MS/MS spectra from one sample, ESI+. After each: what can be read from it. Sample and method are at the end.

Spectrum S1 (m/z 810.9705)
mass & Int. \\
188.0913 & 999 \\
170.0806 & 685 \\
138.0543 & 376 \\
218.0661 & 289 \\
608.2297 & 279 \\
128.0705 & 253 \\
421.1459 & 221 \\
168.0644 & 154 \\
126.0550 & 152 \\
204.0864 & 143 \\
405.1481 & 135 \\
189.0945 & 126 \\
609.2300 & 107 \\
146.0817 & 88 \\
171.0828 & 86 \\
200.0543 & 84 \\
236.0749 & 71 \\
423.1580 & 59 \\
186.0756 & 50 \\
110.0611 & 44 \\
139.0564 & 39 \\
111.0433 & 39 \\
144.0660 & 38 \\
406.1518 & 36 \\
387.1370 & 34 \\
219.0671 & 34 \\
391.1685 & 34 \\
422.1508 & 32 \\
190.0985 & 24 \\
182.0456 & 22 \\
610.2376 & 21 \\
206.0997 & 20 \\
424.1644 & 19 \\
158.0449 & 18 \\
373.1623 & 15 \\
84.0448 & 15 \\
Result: No annotation. RT = 2.8 min

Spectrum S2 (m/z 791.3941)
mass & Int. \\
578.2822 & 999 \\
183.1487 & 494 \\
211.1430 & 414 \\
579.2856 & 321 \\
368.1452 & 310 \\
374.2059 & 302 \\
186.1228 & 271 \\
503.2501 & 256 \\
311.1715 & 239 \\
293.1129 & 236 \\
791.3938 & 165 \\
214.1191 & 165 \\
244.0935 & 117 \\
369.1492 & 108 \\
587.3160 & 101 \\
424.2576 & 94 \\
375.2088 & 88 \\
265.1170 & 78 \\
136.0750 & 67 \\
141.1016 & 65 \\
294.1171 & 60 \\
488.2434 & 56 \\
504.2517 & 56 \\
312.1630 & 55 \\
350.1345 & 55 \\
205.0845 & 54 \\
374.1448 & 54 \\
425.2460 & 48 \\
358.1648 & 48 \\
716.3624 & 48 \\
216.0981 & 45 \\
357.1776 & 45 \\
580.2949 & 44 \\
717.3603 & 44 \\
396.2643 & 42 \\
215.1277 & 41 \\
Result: Not annotated. RT = 3.6 min

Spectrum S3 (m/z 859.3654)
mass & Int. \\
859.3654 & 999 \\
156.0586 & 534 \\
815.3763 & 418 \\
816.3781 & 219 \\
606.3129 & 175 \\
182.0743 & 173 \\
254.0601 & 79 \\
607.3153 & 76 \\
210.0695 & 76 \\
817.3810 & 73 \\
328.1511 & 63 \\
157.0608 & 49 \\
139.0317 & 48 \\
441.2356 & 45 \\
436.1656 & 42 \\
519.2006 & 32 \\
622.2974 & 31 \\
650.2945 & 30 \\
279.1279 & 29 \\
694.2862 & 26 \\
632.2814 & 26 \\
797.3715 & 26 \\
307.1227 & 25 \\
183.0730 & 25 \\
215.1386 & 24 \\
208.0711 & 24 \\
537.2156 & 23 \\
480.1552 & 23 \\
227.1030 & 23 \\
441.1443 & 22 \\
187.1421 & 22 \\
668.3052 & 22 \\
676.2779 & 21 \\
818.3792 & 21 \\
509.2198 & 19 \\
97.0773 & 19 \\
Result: No confident match or formula. RT = 4.3 min

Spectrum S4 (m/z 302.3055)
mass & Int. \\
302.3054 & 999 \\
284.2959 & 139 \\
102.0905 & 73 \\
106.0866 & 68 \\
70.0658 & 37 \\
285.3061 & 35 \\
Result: Likely formula C18H39NO2 ([M+H]+, ion C18H40NO2+). RT = 6.4 min.
Ranked candidates: 2,2'-(Tetradecylimino)diethanol, CCCCCCCCCCCCCCN(CCO)CCO as [M+H]+ 35%; stearic acid, CCCCCCCCCCCCCCCCCC(=O)O as [M+NH4]+ 3%; none of these 62%
Peak formulas, by exact mass: 70.0658 C4H8N+; 102.0905 C5H12NO+; 106.0866 C4H12NO2+; 284.2959 C18H38NO+; 302.3054 precursor

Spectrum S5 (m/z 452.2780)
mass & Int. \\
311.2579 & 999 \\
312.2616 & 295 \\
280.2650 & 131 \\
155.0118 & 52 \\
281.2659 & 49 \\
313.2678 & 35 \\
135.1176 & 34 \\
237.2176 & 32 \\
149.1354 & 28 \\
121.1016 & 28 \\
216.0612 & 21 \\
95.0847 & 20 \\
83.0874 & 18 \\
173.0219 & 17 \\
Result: LPE 16:1, C21H42NO7P, [M+H]+; lysophosphatidylethanolamine by its class-specific fragments. The chain is known only by its carbons and double bonds. RT = 6.5 min.
Peak formulas, by exact mass: 280.2650 C18H34NO+; 311.2579 C19H35O3+

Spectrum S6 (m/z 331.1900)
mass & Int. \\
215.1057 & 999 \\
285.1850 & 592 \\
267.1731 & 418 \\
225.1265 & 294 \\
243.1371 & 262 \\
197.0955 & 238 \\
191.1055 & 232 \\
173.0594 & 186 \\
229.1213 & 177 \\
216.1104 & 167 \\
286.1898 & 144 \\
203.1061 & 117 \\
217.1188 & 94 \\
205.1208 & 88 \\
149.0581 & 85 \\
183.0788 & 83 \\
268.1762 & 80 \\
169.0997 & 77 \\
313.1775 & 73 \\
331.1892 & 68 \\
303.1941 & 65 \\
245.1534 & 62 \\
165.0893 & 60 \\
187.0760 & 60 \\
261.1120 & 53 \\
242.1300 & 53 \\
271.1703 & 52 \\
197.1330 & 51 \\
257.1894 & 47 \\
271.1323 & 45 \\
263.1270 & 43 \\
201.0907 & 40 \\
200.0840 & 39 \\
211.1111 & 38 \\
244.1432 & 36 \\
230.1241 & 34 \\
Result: C20H26O4, seen as [M+H]+. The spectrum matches carnosol, CC(C)c1cc2c(c(O)c1O)C13CCCC(C)(C)C1CC2OC3=O (MSI level 2). Isomers are not excluded. Compound class: Prenol lipids. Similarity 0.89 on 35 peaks. RT = 6.6 min.
Peak formulas, by exact mass: 149.0581 C9H9O2+; 165.0893 C10H13O2+; 169.0997 C13H13+; 173.0594 C11H9O2+; 183.0788 C13H11O+; 187.0760 C12H11O2+; 191.1055 C12H15O2+; 197.0955 C14H13O+; 197.1330 C15H17+; 201.0907 C13H13O2+; 203.1061 C13H15O2+; 205.1208 C13H17O2+; 211.1111 C15H15O+; 215.1057 C14H15O2+; 225.1265 C16H17O+; 229.1213 C15H17O2+; 243.1371 C16H19O2+; 245.1534 C16H21O2+; 257.1894 C18H25O+; 261.1120 C15H17O4+; 267.1731 C19H23O+; 271.1323 C17H19O3+; 271.1703 C18H23O2+; 285.1850 C19H25O2+; 303.1941 C19H27O3+; 313.1775 C20H25O3+; 331.1892 precursor

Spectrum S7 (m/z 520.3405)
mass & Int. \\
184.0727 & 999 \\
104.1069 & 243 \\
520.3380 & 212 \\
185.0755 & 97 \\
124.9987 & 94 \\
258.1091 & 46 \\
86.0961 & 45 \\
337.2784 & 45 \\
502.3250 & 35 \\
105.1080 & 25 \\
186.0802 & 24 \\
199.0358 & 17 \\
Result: [M+H]+ of LPC 18:2, C26H50NO7P (rule-based lipid annotation). RT = 6.8 min.
Peak formulas, by exact mass: 86.0961 C5H12N+; 104.1069 C5H14NO+; 124.9987 C2H6O4P+; 184.0727 C5H15NO4P+; 258.1091 C8H21NO6P+; 520.3380 precursor

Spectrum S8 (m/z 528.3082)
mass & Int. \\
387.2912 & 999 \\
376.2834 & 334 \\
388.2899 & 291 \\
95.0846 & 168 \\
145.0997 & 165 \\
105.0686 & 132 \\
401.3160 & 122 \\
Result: Lipid: LPE 22:5 (C27H46NO7P, [M+H]+). The chain is known only by its carbons and double bonds. RT = 6.9 min.
Peak formulas, by exact mass: 95.0846 C7H11+; 105.0686 C8H9+; 145.0997 C11H13+; 376.2834 C23H38NO3+; 387.2912 C25H39O3+

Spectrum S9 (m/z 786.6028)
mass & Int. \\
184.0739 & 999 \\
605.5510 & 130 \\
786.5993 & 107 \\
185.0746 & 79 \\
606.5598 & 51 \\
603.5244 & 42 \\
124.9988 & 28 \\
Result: phosphatidylcholine; PC 36:2; C44H84NO8P; [M+H]+. Only the total of carbons and double bonds is known. RT = 6.9 min.
Peak formulas, by exact mass: 605.5510 C39H73O4+; 786.5993 precursor

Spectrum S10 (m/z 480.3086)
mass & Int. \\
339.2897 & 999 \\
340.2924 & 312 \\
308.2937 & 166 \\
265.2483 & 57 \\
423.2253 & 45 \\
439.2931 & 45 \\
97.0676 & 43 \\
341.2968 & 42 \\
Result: Level 3: LPE 18:1 | C23H46NO7P | [M+H]+. RT = 7.1 min.
Peak formulas, by exact mass: 308.2937 C20H38NO+; 339.2897 C21H39O3+

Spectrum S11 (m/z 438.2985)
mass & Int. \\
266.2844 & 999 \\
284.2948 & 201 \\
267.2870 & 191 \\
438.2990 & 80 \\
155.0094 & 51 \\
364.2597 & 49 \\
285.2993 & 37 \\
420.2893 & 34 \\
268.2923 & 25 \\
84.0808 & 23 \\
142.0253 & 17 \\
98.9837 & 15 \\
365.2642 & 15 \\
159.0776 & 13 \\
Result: LPE O-16:1, C21H44NO6P, [M+H]+ (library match). The chain is known only by its carbons and double bonds. Compound class: ether lysophosphatidylethanolamine. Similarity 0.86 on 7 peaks. RT = 7.1 min.
Peak formulas, by exact mass: 84.0808 C5H10N+; 98.9837 H4O4P+; 142.0253 C2H9NO4P+; 155.0094 C3H8O5P+; 266.2844 C18H36N+; 284.2948 C18H38NO+; 364.2597 C18H39NO4P+; 420.2893 C21H43NO5P+; 438.2990 precursor

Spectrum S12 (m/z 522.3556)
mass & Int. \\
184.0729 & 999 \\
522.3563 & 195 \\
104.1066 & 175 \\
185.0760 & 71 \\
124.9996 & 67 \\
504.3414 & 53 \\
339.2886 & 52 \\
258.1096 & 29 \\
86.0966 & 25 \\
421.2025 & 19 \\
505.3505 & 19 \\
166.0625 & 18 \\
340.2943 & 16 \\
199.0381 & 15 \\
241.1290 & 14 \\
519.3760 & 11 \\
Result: [M+H]+ of LPC 18:1, C26H52NO7P (rule-based lipid annotation). Double-bond position and branching are not determined. RT = 7.2 min.
Peak formulas, by exact mass: 104.1066 C5H14NO+; 124.9996 C2H6O4P+; 184.0729 C5H15NO4P+; 339.2886 C21H39O3+; 504.3414 C26H51NO6P+; 522.3563 precursor

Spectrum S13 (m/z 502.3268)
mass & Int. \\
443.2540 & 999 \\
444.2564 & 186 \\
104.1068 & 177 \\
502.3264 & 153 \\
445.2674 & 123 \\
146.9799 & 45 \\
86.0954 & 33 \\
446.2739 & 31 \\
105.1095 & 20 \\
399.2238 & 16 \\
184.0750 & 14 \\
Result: C24H50NO6P, [M+Na]+: LPC O-16:1 or an isomer (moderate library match). Belongs to ether lysophosphatidylcholine. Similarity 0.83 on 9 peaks. RT = 7.2 min.
Peak formulas, by exact mass: 86.0954 C5H12N+; 104.1068 C5H14NO+; 399.2238 C19H37NaO5P+; 443.2540 C21H41NaO6P+; 445.2674 C21H43NaO6P+; 502.3264 precursor

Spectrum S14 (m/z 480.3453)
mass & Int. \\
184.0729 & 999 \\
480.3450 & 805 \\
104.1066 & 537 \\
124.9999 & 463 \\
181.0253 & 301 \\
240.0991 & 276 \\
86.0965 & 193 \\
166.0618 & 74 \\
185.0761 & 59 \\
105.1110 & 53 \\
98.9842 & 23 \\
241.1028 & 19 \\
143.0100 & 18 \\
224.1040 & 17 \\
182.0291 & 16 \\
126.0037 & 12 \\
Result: Ion formula C24H51NO6P+; adduct and structure open. Likely class: Glycerophospholipids. RT = 7.2 min.
Peak formulas, by exact mass: 86.0965 C5H12N+; 104.1066 C5H14NO+; 124.9999 C2H6O4P+; 166.0618 C5H13NO3P+; 181.0253 C5H10O5P+; 184.0729 C5H15NO4P+; 240.0991 C8H19NO5P+; 480.3450 precursor

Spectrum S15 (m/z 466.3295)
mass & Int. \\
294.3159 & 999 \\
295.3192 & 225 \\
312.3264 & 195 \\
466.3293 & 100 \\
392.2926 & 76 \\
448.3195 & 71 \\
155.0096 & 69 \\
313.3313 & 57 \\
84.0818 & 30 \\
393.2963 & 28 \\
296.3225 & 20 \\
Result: Likely formula C23H48NO6P ([M+H]+, ion C23H49NO6P+). Likely class: Glycerophospholipids. RT = 7.8 min.
Ranked candidates for C23H48NO6P [M+H]+: CCCCCCCCC=CCCCCCCCCNCCOP(=O)(O)OCC(O)CO (in silico) 9%; none of these 91%
Peak formulas, by exact mass: 155.0096 C3H8O5P+; 294.3159 C20H40N+; 312.3264 C20H42NO+; 392.2926 C20H43NO4P+; 448.3195 C23H47NO5P+; 466.3293 precursor

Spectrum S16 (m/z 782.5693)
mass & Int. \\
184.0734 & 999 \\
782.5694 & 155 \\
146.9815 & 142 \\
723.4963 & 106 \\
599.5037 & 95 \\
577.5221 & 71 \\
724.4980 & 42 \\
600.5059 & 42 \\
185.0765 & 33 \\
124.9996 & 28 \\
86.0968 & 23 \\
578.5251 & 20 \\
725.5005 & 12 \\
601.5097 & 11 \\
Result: Ion formula C42H82NNaO8P+; adduct and structure open. Likely class: Glycerophospholipids. RT = 8.9 min.
Peak formulas, by exact mass: 146.9815 C2H5NaO4P+; 723.4963 C39H73NaO8P+; 782.5694 precursor

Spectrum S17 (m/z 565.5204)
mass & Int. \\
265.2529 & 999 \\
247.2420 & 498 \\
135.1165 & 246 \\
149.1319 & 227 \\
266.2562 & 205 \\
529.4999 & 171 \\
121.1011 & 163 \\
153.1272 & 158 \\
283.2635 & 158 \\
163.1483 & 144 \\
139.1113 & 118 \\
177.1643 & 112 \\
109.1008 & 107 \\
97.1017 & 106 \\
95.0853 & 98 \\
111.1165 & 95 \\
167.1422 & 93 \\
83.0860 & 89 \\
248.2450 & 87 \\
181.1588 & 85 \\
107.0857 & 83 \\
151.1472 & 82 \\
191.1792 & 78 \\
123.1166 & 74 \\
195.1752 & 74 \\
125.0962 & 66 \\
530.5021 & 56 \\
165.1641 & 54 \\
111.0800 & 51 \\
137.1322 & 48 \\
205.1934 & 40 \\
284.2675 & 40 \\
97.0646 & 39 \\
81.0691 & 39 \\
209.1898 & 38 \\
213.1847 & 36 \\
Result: Ion formula C36H69O4+; adduct and structure open. Likely class: Fatty Acyls. RT = 9.0 min.
Peak formulas, by exact mass: 83.0860 C6H11+; 95.0853 C7H11+; 97.1017 C7H13+; 107.0857 C8H11+; 109.1008 C8H13+; 111.0800 C7H11O+; 111.1165 C8H15+; 121.1011 C9H13+; 123.1166 C9H15+; 125.0962 C8H13O+; 135.1165 C10H15+; 137.1322 C10H17+; 139.1113 C9H15O+; 149.1319 C11H17+; 151.1472 C11H19+; 153.1272 C10H17O+; 163.1483 C12H19+; 165.1641 C12H21+; 167.1422 C11H19O+; 177.1643 C13H21+; 181.1588 C12H21O+; 191.1792 C14H23+; 195.1752 C13H23O+; 247.2420 C18H31+; 265.2529 C18H33O+; 283.2635 C18H35O2+; 529.4999 C36H65O2+

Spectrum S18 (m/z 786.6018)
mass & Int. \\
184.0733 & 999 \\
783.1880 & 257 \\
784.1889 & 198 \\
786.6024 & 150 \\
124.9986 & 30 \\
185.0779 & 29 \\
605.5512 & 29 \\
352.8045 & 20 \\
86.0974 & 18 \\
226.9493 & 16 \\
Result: phosphatidylcholine; PC 36:2; C44H84NO8P; [M+H]+. RT = 10.5 min.
Peak formulas, by exact mass: 184.0733 C5H15NO4P+; 786.6024 precursor

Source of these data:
Source given for the study: food metagenome
Mass spectrometer: maXis
Preparation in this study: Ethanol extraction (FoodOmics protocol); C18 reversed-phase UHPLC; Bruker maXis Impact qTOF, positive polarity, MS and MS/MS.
Sample: extract: ethanol; material: turkey; method: C18 reversed-phase UHPLC, maXis Impact, positive mode
Title: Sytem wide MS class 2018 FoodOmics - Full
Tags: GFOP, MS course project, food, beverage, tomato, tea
